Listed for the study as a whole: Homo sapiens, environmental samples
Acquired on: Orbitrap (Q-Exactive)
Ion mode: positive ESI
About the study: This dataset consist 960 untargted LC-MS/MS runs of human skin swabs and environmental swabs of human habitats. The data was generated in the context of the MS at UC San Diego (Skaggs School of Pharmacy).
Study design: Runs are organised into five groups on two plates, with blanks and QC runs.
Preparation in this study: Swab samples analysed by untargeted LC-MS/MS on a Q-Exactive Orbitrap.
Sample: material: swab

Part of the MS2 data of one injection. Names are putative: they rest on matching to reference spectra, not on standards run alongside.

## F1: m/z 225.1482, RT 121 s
m/z 209.0808 23%; 207.1378 24% [C13H19O2+ loss of H2O]; 181.0494 65%; 167.0701 21% [C9H11O3+ loss of C4H10]; 161.1324 17% [C12H17+ loss of CH2O2 + H2O]; 155.0701 58% [C8H11O3+ loss of C5H10]; 149.0961 43% [C10H13O+ loss of C3H8O2]; 140.0468 26% [C7H8O3+•]; 123.0806 53% [C8H11O+]; 121.1014 22% [C9H13+]; 119.0857 24% [C9H11+]; 107.0858 18% [C8H11+]; 99.0444 17% [C5H7O2+]; 95.0860 100% [C7H11+]
-> Likely formula C13H20O3 ([M+H]+, ion C13H21O3+).

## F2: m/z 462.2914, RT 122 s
m/z 446.2677 7%; 445.2638 23% [C19H41O11+ loss of NH3]; 239.1529 6%; 211.0963 12% [C11H15O4+]; 195.1232 7% [C8H19O5+]; 193.0860 9% [C11H13O3+]; 177.1122 18% [C8H17O4+]; 170.0531 6%; 169.0495 58% [C8H9O4+]; 145.0860 23% [C7H13O3+]; 133.0860 80% [C6H13O3+]; 101.0612 19%; 89.0602 100% [C4H9O2+]; 87.0446 13% [C4H7O2+]
-> Likely formula C19H40O11 ([M+NH4]+, ion C19H44NO11+). Likely class: Glycerolipids.

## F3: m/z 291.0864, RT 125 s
m/z 291.0865 6% [C15H15O6+ precursor]; 207.0650 10% [C11H11O4+ loss of C4H4O2]; 179.0702 3% [C10H11O3+]; 165.0545 17% [C9H9O3+]; 161.0596 5% [C10H9O2+]; 151.0389 3% [C8H7O3+]; 148.0472 2%; 147.0439 18% [C9H7O2+]; 140.0422 9%; 139.0389 100% [C7H7O3+]; 124.0474 5%; 123.0442 53% [C7H7O2+]; 119.0494 2% [C8H7O+]; 95.0496 2% [C6H7O+]
-> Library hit: epicatechin; C15H14O6; [M+H]+; Oc1cc(O)c2c(c1)OC(c1ccc(O)c(O)c1)C(O)C2. Alternative with the same formula: 3`,4,4`,5,7-Pentahydroxyflavan (Oc1cc(O)c2c(c1)OC(c1ccc(O)c(O)c1)CC2O).

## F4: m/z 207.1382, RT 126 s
m/z 207.1378 65% [C13H19O2+ precursor]; 189.1273 11% [C13H17O+ loss of H2O]; 151.1117 16% [C10H15O+ loss of C3H4O]; 150.0992 12%; 149.0960 100% [C10H13O+ loss of C3H6O]; 137.0960 11% [C9H13O+ loss of C4H6O]; 133.1012 16% [C10H13+ loss of C3H6O2]; 123.0806 24% [C8H11O+ loss of C5H8O]; 121.1013 12% [C9H13+ loss of C4H6O2]; 119.0857 22% [C9H11+ loss of C4H8O2]; 109.0651 14% [C7H9O+ loss of C6H10O]; 107.0858 20% [C8H11+]; 105.0702 13% [C8H9+]; 95.0860 11% [C7H11+]
-> Composition C13H19O2+; not identified further.

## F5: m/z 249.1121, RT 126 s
m/z 249.1118 100% [C14H17O4+ precursor]; 231.1016 8% [C14H15O3+ loss of H2O]; 204.0784 11% [C12H12O3+•]; 189.0909 12% [C12H13O2+ loss of C2H4O2]; 187.0754 18% [C12H11O2+ loss of C2H6O2]; 173.0962 7% [C12H13O+ loss of C2H4O3]; 161.0961 8% [C11H13O+ loss of C3H4O3]; 159.0804 23% [C11H11O+ loss of C3H6O3]; 145.1013 6% [C11H13+]; 131.0855 13% [C10H11+]; 129.0700 8% [C10H9+]; 123.0806 6% [C8H11O+]; 109.0651 7% [C7H9O+]; 99.0444 7% [C5H7O2+]
-> Composition C14H17O4+; not identified further.

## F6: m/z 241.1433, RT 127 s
m/z 223.1325 33% [C13H19O3+ loss of H2O]; 207.1378 30%; 205.1254 19%; 163.1115 17% [C11H15O+ loss of C2H6O3]; 149.0960 27% [C10H13O+ loss of C3H8O3]; 135.0805 18% [C9H11O+]; 127.0770 18%; 125.0962 18% [C8H13O+]; 123.0805 30% [C8H11O+]; 109.0651 25% [C7H9O+]; 107.0858 19% [C8H11+]; 99.0444 100% [C5H7O2+]; 97.0652 16% [C6H9O+]; 95.0496 25% [C6H7O+]
-> Likely formula C13H20O4 ([M+H]+, ion C13H21O4+).

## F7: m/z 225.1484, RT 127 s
m/z 207.1378 45% [C13H19O2+ loss of H2O]; 177.0546 28%; 167.0702 100% [C9H11O3+ loss of C4H10]; 149.0961 56% [C10H13O+ loss of C3H8O2]; 139.0753 45% [C8H11O2+ loss of C5H10O]; 123.0806 66% [C8H11O+]; 121.1013 45% [C9H13+]; 119.0857 36% [C9H11+]; 114.0916 28%; 109.0651 32% [C7H9O+]; 107.0858 39% [C8H11+]; 99.0444 48% [C5H7O2+]; 95.0496 26% [C6H7O+]; 93.0703 27% [C7H9+]
-> Composition C13H21O3+; not identified further.

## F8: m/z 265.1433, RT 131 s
m/z 265.1429 100% [C15H21O4+ precursor]; 249.1474 12%; 247.1327 13% [C15H19O3+ loss of H2O]; 193.0859 48% [C11H13O3+ loss of C4H8O]; 189.0908 14% [C12H13O2+ loss of C3H8O2]; 187.1116 17% [C13H15O+ loss of C2H6O3]; 175.0752 30% [C11H11O2+ loss of C4H10O2]; 159.1167 16% [C12H15+]; 159.0804 16% [C11H11O+]; 147.0804 21% [C10H11O+]; 145.1011 16% [C11H13+]; 119.0857 13% [C9H11+]; 111.0443 37% [C6H7O2+]; 105.0702 14% [C8H9+]
-> Composition C15H21O4+; not identified further.

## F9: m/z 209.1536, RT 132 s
m/z 209.1534 30% [C13H21O2+ precursor]; 173.1324 25% [C13H17+ loss of 2 H2O]; 153.0909 94% [C9H13O2+ loss of C4H8]; 151.1116 41% [C10H15O+ loss of C3H6O]; 135.0804 26% [C9H11O+ loss of C4H10O]; 133.1012 58% [C10H13+ loss of C3H8O2]; 127.0754 28% [C7H11O2+ loss of C6H10]; 123.0805 29% [C8H11O+ loss of C5H10O]; 109.1014 65% [C8H13+]; 109.0650 34% [C7H9O+]; 107.0858 30% [C8H11+]; 99.0808 65% [C6H11O+]; 99.0444 100% [C5H7O2+]; 93.0703 44% [C7H9+]
-> Composition C13H21O2+; not identified further.

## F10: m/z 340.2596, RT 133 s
m/z 340.2592 100% [C18H34N3O3+ precursor]; 322.2478 2% [C18H32N3O2+ loss of H2O]; 229.1611 1%; 228.1593 7% [C12H22NO3+]; 227.1752 2% [C12H23N2O2+]; 209.1646 2% [C12H21N2O+]; 133.0860 2%; 114.0916 16% [C6H12NO+]; 113.1076 2% [C6H13N2+]; 103.0757 2% [C5H11O2+]; 103.0393 1% [C4H7O3+]; 96.0812 7% [C6H10N+]; 89.0602 3%; 87.0446 13% [C4H7O2+]
-> Likely formula C18H33N3O3 ([M+H]+, ion C18H34N3O3+).
Structure candidates, most likely first: O=C1CCCCCNC(=O)CCCCCNC(=O)CCCCCN1 as [M+H]+ 37% | 6-[6-(6-aminohexanoylamino)hexanoylamino]hexanoic acid, NCCCCCC(=O)NCCCCCC(=O)NCCCCCC(=O)O as [M+H-H2O]+ 8% | none of these 55%

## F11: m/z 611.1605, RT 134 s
m/z 449.1075 28% [C21H21O11+]; 431.0967 27% [C21H19O10+]; 413.0864 21% [C21H17O9+]; 395.0758 22%; 383.0758 27% [C20H15O8+]; 377.0655 10%; 354.0684 13%; 353.0652 53% [C19H13O7+]; 339.0860 11% [C19H15O6+]; 330.0686 22%; 329.0653 100% [C17H13O7+]; 325.0701 10% [C18H13O6+]; 300.0581 17%; 299.0547 75% [C16H11O6+]
-> Composition C27H31O16+; not identified further. Likely class: Flavonoids.

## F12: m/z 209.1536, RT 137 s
m/z 209.1534 35% [C13H21O2+ precursor]; 173.1324 27% [C13H17+ loss of 2 H2O]; 153.0909 72% [C9H13O2+ loss of C4H8]; 151.1117 70% [C10H15O+ loss of C3H6O]; 133.1012 64% [C10H13+ loss of C3H8O2]; 125.0962 64% [C8H13O+ loss of C5H8O]; 123.0806 93% [C8H11O+ loss of C5H10O]; 109.1014 28% [C8H13+]; 109.0651 28% [C7H9O+]; 107.0858 28% [C8H11+]; 99.0808 33% [C6H11O+]; 99.0445 100% [C5H7O2+]; 93.0703 39% [C7H9+]; 83.0497 30% [C5H7O+]
-> Composition C13H21O2+; not identified further.

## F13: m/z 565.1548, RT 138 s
m/z 529.1338 32% [C26H25O12+ loss of 2 H2O]; 511.1232 37% [C26H23O11+ loss of 3 H2O]; 469.1124 30% [C24H21O10+ loss of C2H8O4]; 427.1026 50% [C22H19O9+]; 409.0915 54%; 397.0914 49% [C21H17O8+]; 391.0805 42%; 380.0840 29%; 379.0808 100%; 349.0701 49%; 337.0700 46% [C19H13O6+]; 325.0702 64% [C18H13O6+]; 307.0597 33% [C18H11O5+]; 295.0597 44% [C17H11O5+]
-> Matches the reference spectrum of Isoschaftoside. Formula C26H28O14, ion [M+H]+, structure O=c1cc(-c2ccc(O)cc2)oc2c(C3OC(CO)C(O)C(O)C3O)c(O)c(C3OCC(O)C(O)C3O)c(O)c12. Class: Phenylpropanoids and polyketides > Flavonoids.

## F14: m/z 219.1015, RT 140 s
m/z 219.1014 100% [C13H15O3+ precursor]; 201.0909 36% [C13H13O2+ loss of H2O]; 191.1069 8% [C12H15O2+ loss of CO]; 190.0943 14%; 189.0909 91% [C12H13O2+ loss of CH2O]; 186.0675 9%; 175.0745 11% [C11H11O2+ loss of C2H4O]; 174.0675 35% [C11H10O2+•]; 169.0646 11% [C12H9O+ loss of CH6O2]; 159.0804 27% [C11H11O+ loss of C2H4O2]; 157.0647 15% [C11H9O+ loss of C2H6O2]; 141.0698 13% [C11H9+ loss of C2H6O3]; 131.0856 20% [C10H11+ loss of C3H4O3]; 129.0699 12% [C10H9+ loss of C3H6O3]
-> Composition C13H15O3+; not identified further. Possibly formed in the source.

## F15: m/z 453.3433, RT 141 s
m/z 453.3430 100% [C24H45N4O4+ precursor]; 436.3356 24%; 435.3325 69% [C24H43N4O3+ loss of H2O]; 340.2572 5%; 323.2521 10%; 322.2483 39% [C18H32N3O2+]; 228.1590 11% [C12H22NO3+]; 227.1754 5% [C12H23N2O2+]; 226.1911 12% [C12H24N3O+]; 210.1681 6%; 209.1647 41% [C12H21N2O+]; 114.0916 35% [C6H12NO+]; 113.1075 7% [C6H13N2+]; 96.0812 13% [C6H10N+]
-> Composition C24H45N4O4+; not identified further.

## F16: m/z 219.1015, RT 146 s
m/z 219.1013 100% [C13H15O3+ precursor]; 201.0908 35% [C13H13O2+ loss of H2O]; 191.1069 7% [C12H15O2+ loss of CO]; 190.0942 14%; 189.0909 84% [C12H13O2+ loss of CH2O]; 186.0674 8%; 175.0744 11%; 174.0675 34% [C11H10O2+•]; 169.0645 10% [C12H9O+ loss of CH6O2]; 159.0804 22% [C11H11O+ loss of C2H4O2]; 157.0647 13% [C11H9O+ loss of C2H6O2]; 141.0697 12% [C11H9+ loss of C2H6O3]; 131.0855 18% [C10H11+ loss of C3H4O3]; 129.0699 10% [C10H9+ loss of C3H6O3]
-> Composition C13H15O3+; not identified further. Possibly formed in the source.

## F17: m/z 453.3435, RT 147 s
m/z 453.3430 100% [C24H45N4O4+ precursor]; 436.3357 12%; 435.3327 39% [C24H43N4O3+ loss of H2O]; 323.2528 4%; 322.2483 17% [C18H32N3O2+]; 228.1591 8% [C12H22NO3+]; 227.1761 3% [C12H23N2O2+]; 226.1912 7% [C12H24N3O+]; 210.1498 5% [C12H20NO2+]; 209.1647 23% [C12H21N2O+]; 181.0495 8% [C9H9O4+]; 114.0916 21% [C6H12NO+]; 100.1124 6% [C6H14N+]; 96.0813 7% [C6H10N+]
-> Composition C24H45N4O4+; not identified further.

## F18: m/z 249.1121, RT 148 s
m/z 249.1118 100% [C14H17O4+ precursor]; 231.1017 7% [C14H15O3+ loss of H2O]; 204.0781 10% [C12H12O3+•]; 189.1301 5%; 189.0910 11% [C12H13O2+ loss of C2H4O2]; 187.0753 18% [C12H11O2+ loss of C2H6O2]; 171.0803 5% [C12H11O+ loss of C2H6O3]; 161.0960 8% [C11H13O+ loss of C3H4O3]; 159.0804 21% [C11H11O+ loss of C3H6O3]; 157.0647 6% [C11H9O+ loss of C3H8O3]; 131.0856 13% [C10H11+]; 129.0701 8% [C10H9+]; 117.0912 17% [C6H13O2+]; 99.0444 5% [C5H7O2+]
-> Composition C14H17O4+; not identified further.

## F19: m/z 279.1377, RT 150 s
m/z 279.1380 100% [C19H19O2+ precursor]; 262.1309 8%; 261.1273 31% [C19H17O+ loss of H2O]; 251.1065 6% [C17H15O2+ loss of C2H4]; 238.0950 8%; 237.0908 28% [C16H13O2+ loss of C3H6]; 233.0965 6% [C17H13O+ loss of C2H6O]; 225.0908 14% [C15H13O2+ loss of C4H6]; 223.0754 10% [C15H11O2+ loss of C4H8]; 219.0809 7% [C16H11O+ loss of C3H8O]; 211.0753 17% [C14H11O2+ loss of C5H8]; 199.0756 5% [C13H11O2+ loss of C6H8]; 131.0492 4% [C9H7O+]; 99.0444 4% [C5H7O2+]
-> Composition C19H19O2+; not identified further.

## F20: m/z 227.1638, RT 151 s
m/z 209.1532 37% [C13H21O2+ loss of H2O]; 191.1428 20% [C13H19O+ loss of 2 H2O]; 173.1323 13% [C13H17+ loss of 3 H2O]; 169.1221 14% [C10H17O2+ loss of C3H6O]; 151.1116 64% [C10H15O+ loss of C3H8O2]; 149.1324 15% [C11H17+ loss of C2H6O3]; 133.1011 14% [C10H13+ loss of C3H10O3]; 127.1117 34% [C8H15O+]; 127.0754 12% [C7H11O2+]; 123.0805 33% [C8H11O+]; 121.1013 12% [C9H13+]; 109.1014 100% [C8H13+]; 99.0808 22%; 99.0444 16% [C5H7O2+]
-> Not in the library, but it fragments like 7-methylidene-10-oxo-4-propan-2-ylundec-5-enoic acid (C=C(C=CC(CCC(=O)O)C(C)C)CCC(C)=O) offset by -26.0157 = -C2H2. Likely C13H22O3, observed as [M+H]+. The link is tentative.

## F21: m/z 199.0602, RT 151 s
m/z 199.0598 3% [C9H11O5+ precursor]; 181.0494 6% [C9H9O4+ loss of H2O]; 167.0337 2% [C8H7O4+ loss of CH4O]; 156.0734 3%; 155.0701 24% [C8H11O3+ loss of CO2]; 141.0500 9%; 140.0467 100% [C7H8O3+•]; 125.0234 3% [C6H5O3+ loss of C3H6O2]; 123.0442 16% [C7H7O2+ loss of C2H4O3]; 95.0496 21% [C6H7O+]
-> [M+H]+ of Syringic acid (C9H10O5); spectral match. c1(C(=O)O)cc(OC)c(O)c(OC)c1

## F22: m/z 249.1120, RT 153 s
m/z 249.1119 100% [C14H17O4+ precursor]; 231.1014 7% [C14H15O3+ loss of H2O]; 221.1169 3% [C13H17O3+ loss of CO]; 216.0779 3% [C13H12O3+•]; 204.0779 10% [C12H12O3+•]; 189.0910 10% [C12H13O2+ loss of C2H4O2]; 188.0793 3%; 187.0753 18% [C12H11O2+ loss of C2H6O2]; 171.0802 5% [C12H11O+ loss of C2H6O3]; 161.0960 6% [C11H13O+ loss of C3H4O3]; 159.0804 22% [C11H11O+ loss of C3H6O3]; 157.0648 5% [C11H9O+ loss of C3H8O3]; 131.0855 11% [C10H11+]; 129.0700 7% [C10H9+]
-> Composition C14H17O4+; not identified further.

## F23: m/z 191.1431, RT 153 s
m/z 191.1429 60% [C13H19O+ precursor]; 173.1325 37% [C13H17+ loss of H2O]; 161.0596 31%; 149.1324 17% [C11H17+ loss of C2H2O]; 145.1011 15% [C11H13+ loss of C2H6O]; 145.0648 15%; 135.0804 32% [C9H11O+ loss of C4H8]; 133.1012 100% [C10H13+ loss of C3H6O]; 133.0648 22% [C9H9O+ loss of C4H10]; 131.0856 25% [C10H11+ loss of C3H8O]; 131.0492 43%; 119.0856 18% [C9H11+ loss of C4H8O]; 107.0858 23% [C8H11+ loss of C5H8O]; 105.0702 32% [C8H9+ loss of C5H10O]
-> Composition C13H19O+; not identified further.
Structure candidates for C13H18O [M+H]+, most likely first: 4-(2,6,6-trimethylcyclohex-2-en-1-ylidene)but-3-en-2-one, CC(=O)C=C=C1C(C)=CCCC1(C)C 11% | 4-(2,4,4-trimethylcyclohexa-1,5-dien-1-yl)but-3-en-2-one, CC(=O)C=CC1=C(C)CC(C)(C)C=C1 4% | none of these 85%

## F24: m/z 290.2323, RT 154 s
m/z 228.1676 19%; 227.1639 100% [C13H23O3+ loss of C2H9NO]; 210.1569 11%; 209.1534 61% [C13H21O2+ loss of C2H11NO2]; 191.1429 15% [C13H19O+ loss of C2H13NO3]; 173.1325 7% [C13H17+]; 151.1117 15% [C10H15O+]; 133.1012 8% [C10H13+]; 127.1118 50% [C8H15O+]; 123.0805 13% [C8H11O+]; 114.0916 41%; 109.1015 37% [C8H13+]; 99.0444 8% [C5H7O2+]; 85.0653 7% [C5H9O+]
-> Composition C15H32NO4+; not identified further.

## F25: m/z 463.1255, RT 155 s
m/z 427.1018 19% [C22H19O9+ loss of 2 H2O]; 409.0912 21% [C22H17O8+ loss of 3 H2O]; 397.0914 19% [C21H17O8+ loss of CH6O3]; 379.0807 13% [C21H15O7+ loss of CH8O4]; 367.0808 44% [C20H15O7+ loss of C2H8O4]; 353.1015 16% [C20H17O6+]; 344.0842 17%; 343.0808 68% [C18H15O7+]; 339.0856 12% [C19H15O6+]; 314.0737 22%; 313.0702 89% [C17H13O6+]; 303.0495 100%; 288.0581 17%; 287.0547 88% [C15H11O6+]
-> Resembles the [M+H-H2O]+ spectrum of a known compound (O=C1c2c(O)cc(O)cc2OC(c2ccc(O)c(OC3OC(CO)C(O)C(O)C3O)c2)C1O, m/z 449.1078); the precursor differs by +CH2. Ion formula C22H23O11+. The link is tentative.

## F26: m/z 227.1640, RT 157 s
m/z 209.1534 67% [C13H21O2+ loss of H2O]; 191.1428 28% [C13H19O+ loss of 2 H2O]; 173.1324 22% [C13H17+ loss of 3 H2O]; 151.1117 66% [C10H15O+ loss of C3H8O2]; 149.1324 18% [C11H17+ loss of C2H6O3]; 133.1012 28% [C10H13+ loss of C3H10O3]; 127.1118 36% [C8H15O+]; 125.0962 100% [C8H13O+]; 123.0806 54% [C8H11O+]; 121.1013 16% [C9H13+]; 109.1015 86% [C8H13+]; 107.0858 16% [C8H11+]; 99.0808 19% [C6H11O+]; 99.0444 30% [C5H7O2+]
-> Composition C13H23O3+; not identified further.

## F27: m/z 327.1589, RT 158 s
m/z 327.1584 11% [C20H23O4+ precursor]; 295.1325 13% [C19H19O3+ loss of CH4O]; 263.1063 5% [C18H15O2+ loss of C2H8O2]; 164.0786 9%; 163.0752 73% [C10H11O2+]; 151.0753 15% [C9H11O2+]; 145.0647 8% [C10H9O+]; 138.0630 10%; 137.0597 100% [C8H9O2+]; 135.0804 9% [C9H11O+]; 133.0648 39% [C9H9O+]; 131.0492 15% [C9H7O+]; 121.0650 6% [C8H9O+]; 103.0545 6% [C8H7+]
-> Composition C20H23O4+; not identified further.

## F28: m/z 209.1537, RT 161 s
m/z 191.1428 9% [C13H19O+ loss of H2O]; 151.1116 15% [C10H15O+ loss of C3H6O]; 149.1323 20% [C11H17+ loss of C2H4O2]; 137.0960 71% [C9H13O+ loss of C4H8O]; 135.0803 24% [C9H11O+ loss of C4H10O]; 134.1045 13%; 133.1011 100% [C10H13+ loss of C3H8O2]; 123.0805 11% [C8H11O+ loss of C5H10O]; 121.1012 20% [C9H13+ loss of C4H8O2]; 109.1014 15% [C8H13+]; 109.0650 16% [C7H9O+]; 107.0858 26% [C8H11+]; 99.0444 18% [C5H7O2+]; 81.0704 12% [C6H9+]
-> Composition C13H21O2+; not identified further.

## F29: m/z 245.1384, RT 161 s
m/z 245.1380 75% [C12H21O5+ precursor]; 227.1275 33% [C12H19O4+ loss of H2O]; 199.1884 10%; 198.1850 32%; 190.1154 10%; 189.1120 84% [C9H17O4+ loss of C3H4O]; 171.1014 19% [C9H15O3+ loss of C3H6O2]; 135.0804 10% [C9H11O+]; 126.0995 11%; 125.0962 100% [C8H13O+]; 107.0858 20% [C8H11+]; 97.1016 78% [C7H13+]; 83.0860 21% [C6H11+]; 81.0704 8% [C6H9+]
-> Composition C12H21O5+; not identified further.

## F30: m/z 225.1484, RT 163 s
m/z 225.1479 9% [C13H21O3+ precursor]; 208.1417 17%; 207.1378 100% [C13H19O2+ loss of H2O]; 189.1273 12% [C13H17O+ loss of 2 H2O]; 167.1065 9% [C10H15O2+ loss of C3H6O]; 165.1273 7% [C11H17O+ loss of C2H4O2]; 149.0960 18% [C10H13O+ loss of C3H8O2]; 137.0960 26% [C9H13O+ loss of C4H8O2]; 125.0961 11% [C8H13O+]; 123.0805 8% [C8H11O+]; 109.1014 9% [C8H13+]; 107.0858 10% [C8H11+]; 99.0444 26% [C5H7O2+]; 93.0703 7% [C7H9+]
-> Composition C13H21O3+; not identified further.

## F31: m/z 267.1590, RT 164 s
m/z 267.1585 42% [C15H23O4+ precursor]; 249.1482 27% [C15H21O3+ loss of H2O]; 231.1376 10% [C15H19O2+ loss of 2 H2O]; 210.1203 16%; 209.1170 100% [C12H17O3+ loss of C3H6O]; 191.1064 17% [C12H15O2+ loss of C3H8O2]; 189.1272 9% [C13H17O+ loss of C2H6O3]; 167.1065 12% [C10H15O2+]; 149.0960 12% [C10H13O+]; 125.0598 19% [C7H9O2+]; 123.0805 9% [C8H11O+]; 121.1013 11% [C9H13+]; 101.0600 10% [C5H9O2+]; 99.0444 9% [C5H7O2+]
-> Composition C15H23O4+; not identified further.

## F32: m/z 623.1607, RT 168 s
m/z 492.1214 19%; 491.1181 65% [C23H23O12+]; 473.1076 21% [C23H21O11+]; 455.0969 19% [C23H19O10+]; 395.0757 17% [C21H15O8+]; 377.0650 9%; 353.0651 27% [C19H13O7+]; 330.0685 21%; 329.0653 100% [C17H13O7+]; 317.0652 13% [C16H13O7+]; 312.0578 9%; 311.0547 37% [C17H11O6+]; 299.0547 28% [C16H11O6+]; 287.0547 28% [C15H11O6+]
-> Likely formula C28H30O16 ([M+H]+, ion C28H31O16+).

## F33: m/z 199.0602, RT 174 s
m/z 199.0601 2% [C9H11O5+ precursor]; 183.1492 3%; 181.0494 6% [C9H9O4+ loss of H2O]; 180.1381 5%; 156.1382 6%; 156.0734 3%; 155.0701 24% [C8H11O3+ loss of CO2]; 154.1224 2%; 141.0500 10%; 140.0467 100% [C7H8O3+•]; 125.0234 3% [C6H5O3+ loss of C3H6O2]; 123.0442 16% [C7H7O2+ loss of C2H4O3]; 95.0496 22% [C6H7O+]
-> [M+H]+ of Syringic acid (C9H10O5); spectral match. COc1cc(C(=O)O)cc(OC)c1O Stereochemistry is not determined.
